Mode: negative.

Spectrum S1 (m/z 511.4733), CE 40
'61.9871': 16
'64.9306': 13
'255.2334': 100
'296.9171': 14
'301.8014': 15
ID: Composition C32H63O4-; not identified further. Eluted at 169 s.
Peak assignments: 255.2334: C16H31O2-

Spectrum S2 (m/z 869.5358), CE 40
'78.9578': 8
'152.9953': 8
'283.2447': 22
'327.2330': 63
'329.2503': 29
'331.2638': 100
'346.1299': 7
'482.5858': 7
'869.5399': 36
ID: Fragments are those of a phosphatidylglycerol (or its isomer BMP). Mass fits PG 22:4_22:6, C50H79O10P, as [M-H]-. Chain lengths come from the fragments; sn-positions and double-bond positions are open. Eluted at 241 s.
Peak assignments: 152.9953: C3H6O5P-; 327.2330: C22H31O2-; 331.2638: C22H35O2-; 869.5399: C50H78O10P- precursor

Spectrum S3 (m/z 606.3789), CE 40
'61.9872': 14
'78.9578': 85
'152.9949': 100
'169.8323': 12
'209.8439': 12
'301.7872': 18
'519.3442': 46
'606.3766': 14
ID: Composition C30H57NO9P-; not identified further. Class: Glycerophospholipids. Eluted at 195 s.
Peak assignments: 152.9949: C3H6O5P-; 519.3442: C27H52O7P- (C3H5NO2 lost); 606.3766: C30H57NO9P- precursor

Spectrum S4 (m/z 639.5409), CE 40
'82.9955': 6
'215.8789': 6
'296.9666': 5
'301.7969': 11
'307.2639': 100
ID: No annotation. Eluted at 191 s.

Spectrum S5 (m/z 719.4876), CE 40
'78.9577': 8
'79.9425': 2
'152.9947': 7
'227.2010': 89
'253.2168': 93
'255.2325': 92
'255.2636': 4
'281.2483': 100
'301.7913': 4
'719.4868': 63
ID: PG 32:1, C38H73O10P, [M-H]-; phosphatidylglycerol (or its isomer BMP) by its class-specific fragments. Eluted at 243 s.
Peak assignments: 152.9947: C3H6O5P-; 227.2010: C14H27O2-; 253.2168: C16H29O2-; 255.2325: C16H31O2-; 281.2483: C18H33O2-; 719.4868: C38H72O10P- precursor

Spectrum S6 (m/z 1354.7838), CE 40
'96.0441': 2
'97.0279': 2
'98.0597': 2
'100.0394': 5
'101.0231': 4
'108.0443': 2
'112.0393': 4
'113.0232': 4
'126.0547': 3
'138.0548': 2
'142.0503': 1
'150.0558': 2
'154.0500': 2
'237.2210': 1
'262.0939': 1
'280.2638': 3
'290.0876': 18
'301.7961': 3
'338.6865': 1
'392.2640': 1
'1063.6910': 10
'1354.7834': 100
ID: Composition C65H116N3O26-; not identified further. Eluted at 242 s.
Peak assignments: 100.0394: C4H6NO2-; 112.0393: C5H6NO2-; 113.0232: C3H3N3O2-•; 142.0503: C6H8NO3-; 150.0558: C8H8NO2-; 154.0500: C7H8NO3-; 280.2638: C18H34NO-; 290.0876: C11H16NO8-; 392.2640: C19H38NO7-; 1354.7834: C65H116N3O26- precursor

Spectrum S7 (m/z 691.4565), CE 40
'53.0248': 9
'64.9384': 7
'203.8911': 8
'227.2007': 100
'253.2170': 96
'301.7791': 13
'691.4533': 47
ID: Likely formula C36H69O10P ([M-H]-, ion C36H68O10P-). Class: Glycerophospholipids. Eluted at 219 s.
Peak assignments: 227.2007: C14H27O2-; 253.2170: C16H29O2-; 691.4533: C36H68O10P- precursor

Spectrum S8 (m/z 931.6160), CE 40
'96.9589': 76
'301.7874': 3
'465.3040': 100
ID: Composition C54H91O8S2-; not identified further. Class: Steroids and steroid derivatives. This ion alone may not settle the call. Eluted at 185 s.
Peak assignments: 465.3040: C27H45O4S-

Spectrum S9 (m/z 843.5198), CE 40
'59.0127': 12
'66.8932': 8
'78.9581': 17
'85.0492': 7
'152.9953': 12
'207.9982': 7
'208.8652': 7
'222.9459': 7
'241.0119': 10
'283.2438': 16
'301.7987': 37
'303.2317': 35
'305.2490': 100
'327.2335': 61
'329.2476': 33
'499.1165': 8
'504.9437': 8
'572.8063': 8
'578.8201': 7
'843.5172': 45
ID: [M-H]- of PG 42:9, C48H77O10P (rule-based lipid annotation). Eluted at 241 s.
Peak assignments: 78.9581: O3P-; 152.9953: C3H6O5P-; 241.0119: C6H10O8P-; 303.2317: C20H31O2-; 305.2490: C20H33O2-; 327.2335: C22H31O2-; 329.2476: C22H33O2-; 843.5172: C48H76O10P- precursor

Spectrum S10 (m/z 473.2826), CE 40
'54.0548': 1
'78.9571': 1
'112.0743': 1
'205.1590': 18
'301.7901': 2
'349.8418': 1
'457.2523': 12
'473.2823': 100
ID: Likely formula C28H43O4P ([M-H]-, ion C28H42O4P-). Eluted at 92 s.
Candidates for C28H43O4P [M-H]-, with the chance of each: bis(2,4-ditert-butylphenyl) hydrogen phosphate, CC(C)(C)c1ccc(OP(=O)(O)Oc2ccc(C(C)(C)C)cc2C(C)(C)C)c(C(C)(C)C)c1: 44%; bis(3,5-ditert-butyl-4-hydroxyphenyl)phosphinic acid, CC(C)(C)c1cc(P(=O)(O)c2cc(C(C)(C)C)c(O)c(C(C)(C)C)c2)cc(C(C)(C)C)c1O: 11%; bis(3,5-ditert-butylphenyl) hydrogen phosphate, CC(C)(C)c1cc(OP(=O)(O)Oc2cc(C(C)(C)C)cc(C(C)(C)C)c2)cc(C(C)(C)C)c1: 4%; none of these: 41%
Peak assignments: 205.1590: C14H21O-; 473.2823: C28H42O4P- precursor

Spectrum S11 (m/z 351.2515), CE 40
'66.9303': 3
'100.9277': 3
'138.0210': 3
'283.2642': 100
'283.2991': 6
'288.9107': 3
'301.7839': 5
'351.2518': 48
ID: Composition C19H36NaO4-; not identified further. This ion alone may not settle the call. Eluted at 209 s.
Peak assignments: 283.2642: C18H35O2- (CHNaO2 lost); 351.2518: C19H36NaO4- precursor

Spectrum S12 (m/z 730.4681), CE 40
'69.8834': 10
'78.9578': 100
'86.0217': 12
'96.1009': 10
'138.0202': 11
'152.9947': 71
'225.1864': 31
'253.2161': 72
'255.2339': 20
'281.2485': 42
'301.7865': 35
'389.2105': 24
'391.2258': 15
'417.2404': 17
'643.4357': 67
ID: Lipid: PS 32:2 (C38H70NO10P, [M-H]-). Eluted at 239 s.
Peak assignments: 138.0202: C6H4NO3-; 152.9947: C3H6O5P-; 225.1864: C14H25O2-; 253.2161: C16H29O2-; 281.2485: C18H33O2-; 391.2258: C19H36O6P-; 417.2404: C21H38O6P-

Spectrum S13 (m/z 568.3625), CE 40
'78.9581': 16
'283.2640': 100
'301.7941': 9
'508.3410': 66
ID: [M+HCOO]- of LPC 18:0, C26H54NO7P. Eluted at 152 s.
Peak assignments: 78.9581: O3P-; 283.2640: C18H35O2-; 508.3410: C25H51NO7P- (C2H4O2 lost)

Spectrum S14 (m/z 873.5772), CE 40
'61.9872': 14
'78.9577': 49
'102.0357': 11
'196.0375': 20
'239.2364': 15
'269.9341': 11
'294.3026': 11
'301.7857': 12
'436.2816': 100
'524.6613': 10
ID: Composition C42H87N2O12P2-; not identified further. Eluted at 116 s.
Peak assignments: 102.0357: C7H4N-; 196.0375: C5H11NO5P-; 269.9341: C5H4O9P2-•; 436.2816: C21H43NO6P-

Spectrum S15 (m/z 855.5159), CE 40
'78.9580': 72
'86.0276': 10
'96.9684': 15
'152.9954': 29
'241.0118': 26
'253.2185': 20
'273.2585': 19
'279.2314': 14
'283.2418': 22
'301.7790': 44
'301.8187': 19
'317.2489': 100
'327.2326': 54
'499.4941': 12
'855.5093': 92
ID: PG 21:4_22:6, C49H77O10P, [M-H]-; phosphatidylglycerol (or its isomer BMP) by its class-specific fragments. Eluted at 238 s.
Peak assignments: 78.9580: O3P-; 152.9954: C3H6O5P-; 241.0118: C6H10O8P-; 273.2585: C20H33-; 283.2418: C21H31-; 317.2489: C21H33O2-; 327.2326: C22H31O2-; 855.5093: C49H76O10P- precursor

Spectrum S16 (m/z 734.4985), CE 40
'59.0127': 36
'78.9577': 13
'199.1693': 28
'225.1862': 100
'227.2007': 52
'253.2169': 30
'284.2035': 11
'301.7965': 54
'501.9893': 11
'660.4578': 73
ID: PC 28:1, C36H70NO8P, [M+CH3COO]-; phosphatidylcholine by its class-specific fragments. Only the total of carbons and double bonds is known. Eluted at 247 s.
Peak assignments: 199.1693: C12H23O2-; 225.1862: C14H25O2-; 227.2007: C14H27O2-; 253.2169: C16H29O2-; 660.4578: C35H67NO8P- (C3H6O2 lost)

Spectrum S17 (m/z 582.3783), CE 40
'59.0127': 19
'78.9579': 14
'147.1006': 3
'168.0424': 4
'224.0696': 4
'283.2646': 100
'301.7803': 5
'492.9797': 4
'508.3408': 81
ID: Lipid LPC 18:0 (C26H54NO7P, [M+CH3COO]-), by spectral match. Branching and the place of the chain on the backbone are not determined. Eluted at 152 s.
Peak assignments: 168.0424: C4H11NO4P-; 224.0696: C7H15NO5P-; 283.2646: C18H35O2-; 508.3408: C25H51NO7P- (C3H6O2 lost)

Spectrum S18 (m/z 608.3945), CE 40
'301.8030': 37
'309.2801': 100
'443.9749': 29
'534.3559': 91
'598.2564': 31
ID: [M+CH3COO]- of LPC 20:1, C28H56NO7P. Eluted at 159 s.
Peak assignments: 309.2801: C20H37O2-; 534.3559: C27H53NO7P- (C3H6O2 lost)

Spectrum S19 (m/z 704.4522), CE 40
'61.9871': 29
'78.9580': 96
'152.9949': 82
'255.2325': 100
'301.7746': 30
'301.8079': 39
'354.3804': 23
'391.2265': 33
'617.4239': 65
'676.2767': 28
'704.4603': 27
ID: Composition C36H67NO10P-; not identified further. Class: Glycerophospholipids. Eluted at 230 s.
Peak assignments: 78.9580: O3P-; 152.9949: C3H6O5P-; 255.2325: C16H31O2-

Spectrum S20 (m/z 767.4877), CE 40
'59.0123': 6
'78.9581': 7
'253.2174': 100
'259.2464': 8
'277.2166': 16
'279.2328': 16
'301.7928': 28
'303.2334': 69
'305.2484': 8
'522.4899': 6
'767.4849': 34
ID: Likely formula C42H73O10P ([M-H]-, ion C42H72O10P-). Class: Glycerophospholipids. Eluted at 228 s.
Peak assignments: 78.9581: O3P-; 253.2174: C16H29O2-; 277.2166: C18H29O2-; 279.2328: C18H31O2-; 303.2334: C20H31O2-; 305.2484: C20H33O2-; 767.4849: C42H72O10P- precursor

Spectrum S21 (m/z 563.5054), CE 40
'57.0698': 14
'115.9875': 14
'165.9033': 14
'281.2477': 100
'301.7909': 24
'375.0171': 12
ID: Composition C36H67O4-; not identified further. Eluted at 180 s.
Peak assignments: 281.2477: C18H33O2-

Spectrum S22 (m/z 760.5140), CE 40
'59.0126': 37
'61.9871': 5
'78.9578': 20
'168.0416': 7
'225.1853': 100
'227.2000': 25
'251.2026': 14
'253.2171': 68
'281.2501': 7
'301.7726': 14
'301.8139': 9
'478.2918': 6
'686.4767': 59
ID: phosphatidylcholine; PC 14:1_16:1; C38H72NO8P; [M+CH3COO]-. Eluted at 252 s.
Peak assignments: 225.1853: C14H25O2-; 253.2171: C16H29O2-; 478.2918: C23H45NO7P-; 686.4767: C37H69NO8P- (C3H6O2 lost)

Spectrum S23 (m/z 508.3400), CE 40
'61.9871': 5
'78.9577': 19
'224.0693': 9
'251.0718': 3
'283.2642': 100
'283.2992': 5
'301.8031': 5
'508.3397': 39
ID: Likely formula C25H52NO7P ([M-H]-, ion C25H51NO7P-). Eluted at 149 s.
Candidates for C25H52NO7P [M-H]-, with the chance of each: CCCCCCCCCCCCCCCCCC(=O)OCC(O)COP(=O)(O)OCCN(C)C: 47%; none of these: 53%
Peak assignments: 224.0693: C7H15NO5P-; 283.2642: C18H35O2-; 283.2992: C19H39O-; 508.3397: C25H51NO7P- precursor

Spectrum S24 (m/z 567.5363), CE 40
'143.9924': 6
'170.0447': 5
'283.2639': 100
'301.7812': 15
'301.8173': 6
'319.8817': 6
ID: Composition C36H71O4-; not identified further. Eluted at 209 s.
Peak assignments: 283.2639: C18H35O2-

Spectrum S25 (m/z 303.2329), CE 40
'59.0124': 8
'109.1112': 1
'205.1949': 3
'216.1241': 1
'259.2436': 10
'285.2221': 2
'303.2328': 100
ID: Likely formula C20H32O2 ([M-H]-, ion C20H31O2-). Class: Fatty Acyls. Eluted at 134 s.
Peak assignments: 205.1949: C15H25- (C5H6O2 lost); 259.2436: C19H31- (CO2 lost); 285.2221: C20H29O- (H2O lost); 303.2328: C20H31O2- precursor

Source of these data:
Sample origin: Homo sapiens; Rickettsia parkeri
MS platform: Thermo Q Exactive HF hybrid Orbitrap
Treatment: Rickettsia parkeri infection
Strain: A549
Material: A549 cells
Time: 4 days
Title: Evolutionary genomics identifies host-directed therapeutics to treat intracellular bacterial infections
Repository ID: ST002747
